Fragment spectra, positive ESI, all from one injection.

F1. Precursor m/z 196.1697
strong (>30%): 196.1703 [C12H22NO+ (precursor)]
weak (<5%): 95.0864 [C7H11+] 84.0455 [C4H6NO+] 81.0710 [C6H9+] 67.0553 [C5H7+] 161.1337 [C12H17+ (H2O + NH3 lost)] 119.0862 [C9H11+ (C3H11NO lost)] 125.9647 178.1588 69.0709 [C5H9+] 133.1013 [C10H13+ (C2H9NO lost)] 83.0866 [C6H11+] 96.8632 162.9709 84.0817 [C5H10N+] 162.9846 55.0555 153.1472
Call: Ion formula C12H22NO+; adduct and structure open.

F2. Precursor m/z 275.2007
strong (>30%): 173.1333 [C13H17+] 157.1018 [C12H13+] 121.1021 [C9H13+] 199.1491 [C15H19+ (C3H8O2 lost)] 275.2010 [C18H27O2+ (precursor)] 133.1017 [C10H13+] 159.1176 [C12H15+] 135.0812 [C9H11O+]
medium (5-30%): 119.0863 [C9H11+] 131.0870 [C10H11+] 257.1920 [C18H25O+ (H2O lost)] 145.1025 [C11H13+] 171.1183 [C13H15+] 107.0870 [C8H11+] 183.1188 93.0713 [C7H9+] 95.0868 [C7H11+] 239.1815 [C18H23+ (2 H2O lost)]
Call: Ion formula C18H27O2+; adduct and structure open. Class: Prenol lipids.

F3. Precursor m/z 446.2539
strong (>30%): 119.0861 [C9H11+]
medium (5-30%): 135.0809 [C9H11O+] 415.2126 [C24H31O6+ (CH5N lost)] 107.0861 [C8H11+]
weak (<5%): 69.0345 [C4H5O+] 281.1392 [C15H21O5+] 129.0549 446.2548 [C25H36NO6+ (precursor)] 111.0446 147.0654 83.0499 96.8628 415.2649 295.1183 91.0550 81.0345 133.0652 85.0292
Call: C25H36NO6+; most likely C25H32O6 as [M+NH4]+. No structure assigned.
Possible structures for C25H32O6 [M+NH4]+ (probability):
- Cc1ccc(C2OC(C(O)CO)C3OC(c4ccc(C)c(C)c4)OC(C)C3O2)cc1C 13%
- Cc1ccc(C2OC3COC(c4ccc(C(C)C)cc4)OC3C(C(O)CO)O2)cc1C 9%
- Cc1ccc(C2OCC3OC(c4ccc(C(C)C)cc4)OC(C(O)CO)C3O2)cc1C 5%
- other 73%

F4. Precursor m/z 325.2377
strong (>30%): 233.1910 [C16H25O+ (C3H8O3 lost)] 215.1810 [C16H23+] 135.1179 [C10H15+] 81.0712 [C6H9+] 121.1021 [C9H13+] 325.2385 [C19H33O4+ (precursor)] 95.0865 [C7H11+] 67.0554 [C5H7+] 96.8623 109.1022 [C8H13+] 107.0865 [C8H11+] 79.0554 [C6H7+]
medium (5-30%): 149.1328 [C11H17+] 159.1172 [C12H15+] 93.0710 [C7H9+] 91.8926 61.9498 74.1019
Call: Ion formula C19H33O4+; adduct and structure open.

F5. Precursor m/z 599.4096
strong (>30%): 599.4116 [C40H55O4+ (precursor)] 507.3487 [C33H47O4+ (C7H8 lost)]
medium (5-30%): 221.1534 233.1554 [C15H21O2+] 119.0865 [C9H11+] 121.1019 [C9H13+] 145.1021 [C11H13+] 157.1020 [C12H13+] 93.0709 [C7H9+] 105.0708 [C8H9+] 107.0865 [C8H11+] 143.0859 [C11H11+] 133.1020 [C10H13+] 165.0917 [C10H13O2+] 171.1177 [C13H15+] 131.0862 [C10H11+] 203.1438 [C14H19O+] 151.0762 [C9H11O2+]
Call: Ion formula C40H55O4+; adduct and structure open. Class: Prenol lipids.

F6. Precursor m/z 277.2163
strong (>30%): 93.0707 [C7H9+] 277.2170 [C18H29O2+ (precursor)] 107.0862 [C8H11+] 79.0552 [C6H7+] 135.1173 [C10H15+] 121.1017 [C9H13+] 81.0707 [C6H9+]
medium (5-30%): 149.1329 [C11H17+] 95.0863 [C7H11+] 67.0553 [C5H7+] 91.0550 [C7H7+] 133.1014 [C10H13+] 162.9843 119.0862 [C9H11+] 109.1021 [C8H13+] 105.0707 [C8H9+] 69.0710 [C5H9+] 147.1176 [C11H15+]
Call: Ion formula C18H29O2+; adduct and structure open.

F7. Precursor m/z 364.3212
strong (>30%): 364.3216 [C23H42NO2+ (precursor)] 305.2481 [C20H33O2+ (C3H9N lost)]
medium (5-30%): 81.0708 [C6H9+] 67.0552 [C5H7+] 93.0707 [C7H9+] 95.0863 [C7H11+] 79.0551 [C6H7+] 107.0861 [C8H11+] 121.1017 [C9H13+] 55.0553 [C4H7+] 69.0709 [C5H9+] 109.1018 [C8H13+]
weak (<5%): 91.0551 [C7H7+] 135.1170 [C10H15+] 83.0864 [C6H11+] 105.0705 [C8H9+] 96.8609 119.0860 [C9H11+]
Call: C23H42NO2+; most likely C23H42NO2 as [M]+. No structure assigned. Class: Organonitrogen compounds.

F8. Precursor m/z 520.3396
strong (>30%): 184.0739 [C5H15NO4P+]
medium (5-30%): 86.0973 [C5H12N+] 104.1078 [C5H14NO+] 520.3415 [C26H51NO7P+ (precursor)] 125.0004 [C2H6O4P+] 60.0819 [C3H10N+]
weak (<5%): 502.3305 96.8624
Call: lysophosphatidylcholine; LPC 18:2; C26H50NO7P; [M+H]+.

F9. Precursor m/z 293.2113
strong (>30%): 275.2012 [C18H27O2+ (H2O lost)] 149.0966 [C10H13O+] 79.0554 [C6H7+] 107.0867 [C8H11+] 67.0555 [C5H7+] 97.0659 [C6H9O+]
medium (5-30%): 55.0554 [C4H7+] 119.0865 [C9H11+] 81.0709 [C6H9+] 107.0498 [C7H7O+] 96.8623 125.0972 [C8H13O+] 97.1023 [C7H13+] 257.1913 [C18H25O+ (2 H2O lost)] 93.0708 [C7H9+] 105.0707 [C8H9+] 91.0551 [C7H7+] 162.9870
Call: Ion formula C18H29O3+; adduct and structure open.

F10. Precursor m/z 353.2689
strong (>30%): 261.2227 [C18H29O+ (C3H8O3 lost)] 353.2705 [C21H37O4+ (precursor)] 81.0711 [C6H9+] 95.0866 [C7H11+] 67.0555 [C5H7+] 93.0711 [C7H9+] 243.2120 [C18H27+]
medium (5-30%): 121.1022 [C9H13+] 109.1022 [C8H13+] 135.1176 [C10H15+] 107.0866 [C8H11+] 79.0555 [C6H7+] 149.1334 [C11H17+] 173.1334 [C13H17+] 131.0864 [C10H11+] 159.1180 [C12H15+] 123.1178 [C9H15+] 163.1490 [C12H19+]
Call: Ion formula C21H37O4+; adduct and structure open. Class: Fatty Acyls.

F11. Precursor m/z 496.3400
strong (>30%): 104.1078 [C5H14NO+] 184.0739 [C5H15NO4P+] 496.3414 [C24H51NO7P+ (precursor)]
medium (5-30%): 86.0974 [C5H12N+] 60.0819 [C3H10N+] 125.0005 [C2H6O4P+] 478.3305 [C24H49NO6P+ (H2O lost)]
weak (<5%): 96.8609 162.9819 71.0741 153.1434 57.0711 313.2745 469.0215
Call: Fragments are those of a lysophosphatidylcholine. Mass fits LPC 16:0, C24H50NO7P, as [M+H]+.

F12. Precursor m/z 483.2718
strong (>30%): 311.2592 [C19H35O3+]
medium (5-30%): 83.0866 [C6H11+] 69.0710 [C5H9+] 97.1021 [C7H13+] 162.9847 55.0555 [C4H7+] 57.0711 [C4H9+] 447.2538 [C22H40O7P+ (2 H2O lost)]
weak (<5%): 300.1553 153.1398 469.0211 71.0868 [C5H11+] 155.0107 311.2230 67.0553 96.8637 96.8587 111.1173
Call: C22H44O9P+; most likely C22H43O9P as [M+H]+. No structure assigned. Class: Glycerophospholipids.
